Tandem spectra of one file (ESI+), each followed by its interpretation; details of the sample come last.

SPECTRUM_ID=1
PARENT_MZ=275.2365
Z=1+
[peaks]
123.1166: 2% = C9H15+
135.1163: 2% = C10H15+
149.1321: 2% = C11H17+
163.1486: 2% = C12H19+
165.1274: 5% = C11H17O+
201.1635: 3% = C15H21+
257.1534: 3%
257.1901: 4%
257.2254: 5% = C19H29+
275.2366: 100% = C19H31O+ precursor
-> The ion is C19H31O+. tR 10.5 min.

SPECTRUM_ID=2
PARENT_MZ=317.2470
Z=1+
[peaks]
109.1009: 7% = C8H13+
123.1165: 4% = C9H15+
161.1320: 5% = C12H17+
163.1478: 5% = C12H19+
175.1479: 5% = C13H19+
243.2103: 33% = C18H27+
261.1847: 6% = C17H25O2+
285.2206: 14% = C20H29O+
299.2367: 6% = C21H31O+
317.2475: 100% = C21H33O2+ precursor
-> The ion is C21H33O2+. tR 10.8 min.

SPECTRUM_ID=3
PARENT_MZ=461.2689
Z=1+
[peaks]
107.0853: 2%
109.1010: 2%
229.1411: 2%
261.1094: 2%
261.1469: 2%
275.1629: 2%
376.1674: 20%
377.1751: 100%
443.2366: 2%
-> Not annotated. tR 8.7 min.

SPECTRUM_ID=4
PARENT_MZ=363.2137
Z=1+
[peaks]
93.0692: 2% = C7H9+
95.0847: 1% = C7H11+
133.0999: 1% = C10H13+
285.1834: 1% = C19H25O2+
303.1950: 1% = C19H27O3+
330.9149: 2%
331.1857: 2%
345.2029: 2% = C19H30NaO4+
345.2407: 2%
363.2136: 100% = C19H32NaO5+ precursor
-> The ion is C19H32NaO5+. tR 8.8 min.

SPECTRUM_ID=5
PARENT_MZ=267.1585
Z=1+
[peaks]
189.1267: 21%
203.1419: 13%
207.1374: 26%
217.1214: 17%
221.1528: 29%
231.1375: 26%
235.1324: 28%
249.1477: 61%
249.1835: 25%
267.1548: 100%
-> No annotation. tR 7.3 min.

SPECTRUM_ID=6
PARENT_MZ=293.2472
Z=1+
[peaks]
123.1167: 35% = C9H15+
135.0804: 15% = C9H11O+
137.0960: 41% = C9H13O+
189.1638: 29% = C14H21+
205.1586: 69% = C14H21O+
207.1742: 24% = C14H23O+
257.2263: 61% = C19H29+
275.2007: 22%
275.2368: 100% = C19H31O+
293.2471: 38% = C19H33O2+ precursor
-> C19H33O2+; most likely C19H32O2 as [M+H]+. No structure assigned. tR 9.0 min.

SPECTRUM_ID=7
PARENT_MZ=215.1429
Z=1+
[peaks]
145.1011: 2% = C11H13+
159.0804: 1% = C11H11O+
159.1166: 2% = C12H15+
173.0961: 4% = C12H13O+
173.1323: 3% = C13H17+
187.0752: 1%
187.1119: 3% = C13H15O+
187.1479: 2% = C14H19+
197.1322: 3% = C15H17+
215.1426: 100% = C15H19O+ precursor
-> The ion is C15H19O+. tR 9.3 min.

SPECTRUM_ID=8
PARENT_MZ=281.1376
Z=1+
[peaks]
203.1068: 4% = C13H15O2+
217.1215: 3% = C14H17O2+
221.1164: 6% = C13H17O3+
235.1317: 5% = C14H19O3+
245.1169: 3% = C15H17O3+
245.1525: 3%
249.1114: 4% = C14H17O4+
263.1268: 8% = C15H19O4+
263.1634: 4%
281.1370: 100% = C15H21O5+ precursor
-> C15H21O5+; most likely C15H20O5 as [M+H]+. No structure assigned. tR 5.5 min.

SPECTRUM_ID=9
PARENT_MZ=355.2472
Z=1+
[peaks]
113.0957: 7% = C7H13O+
163.0750: 5% = C10H11O2+
179.1063: 9% = C11H15O2+
181.1220: 9% = C11H17O2+
211.1323: 7% = C12H19O3+
263.2001: 37% = C17H27O2+
273.1843: 6% = C18H25O2+
291.1949: 100% = C18H27O3+
323.2213: 17% = C19H31O4+
355.2451: 10% = C20H35O5+ precursor
-> C20H35O5+; most likely C20H34O5 as [M+H]+. No structure assigned. tR 10.0 min.

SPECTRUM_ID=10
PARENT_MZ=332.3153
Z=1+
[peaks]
100.1115: 2% = C6H14N+
118.0860: 14% = C5H12NO2+
233.1893: 2%
270.2785: 14% = C17H36NO+
286.1843: 2%
300.1589: 2%
300.2891: 27% = C18H38NO2+
314.1771: 2%
314.2151: 2%
332.3166: 100% = C19H42NO3+ precursor
-> The ion is C19H42NO3+. tR 8.4 min.

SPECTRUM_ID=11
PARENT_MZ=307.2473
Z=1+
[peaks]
59.0467: 24%
59.0497: 100% = C3H7O+
115.1112: 25% = C7H15O+
117.0908: 24% = C6H13O2+
173.1535: 25% = C10H21O2+
247.1674: 21%
261.1845: 21%
271.1689: 17%
289.1794: 57%
289.2144: 24%
-> C16H35O5+; most likely C16H34O5 as [M+H]+. No structure assigned. Class: Organooxygen compounds. tR 8.2 min.
Candidates for C16H34O5 [M+H]+, with the chance of each: CCCCOCC(C)OCC(C)OCC(C)OCC(C)O: 0.12; 2-[2-[2-(2-butoxypropoxy)propoxy]propoxy]propan-1-ol, CCCCOC(C)COC(C)COC(C)COC(C)CO: 0.04; not listed: 0.84

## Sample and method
Source given for the study: environmental samples
Instrument: LTQ Orbitrap Elite
Material: sea spray aerosol on filter
Data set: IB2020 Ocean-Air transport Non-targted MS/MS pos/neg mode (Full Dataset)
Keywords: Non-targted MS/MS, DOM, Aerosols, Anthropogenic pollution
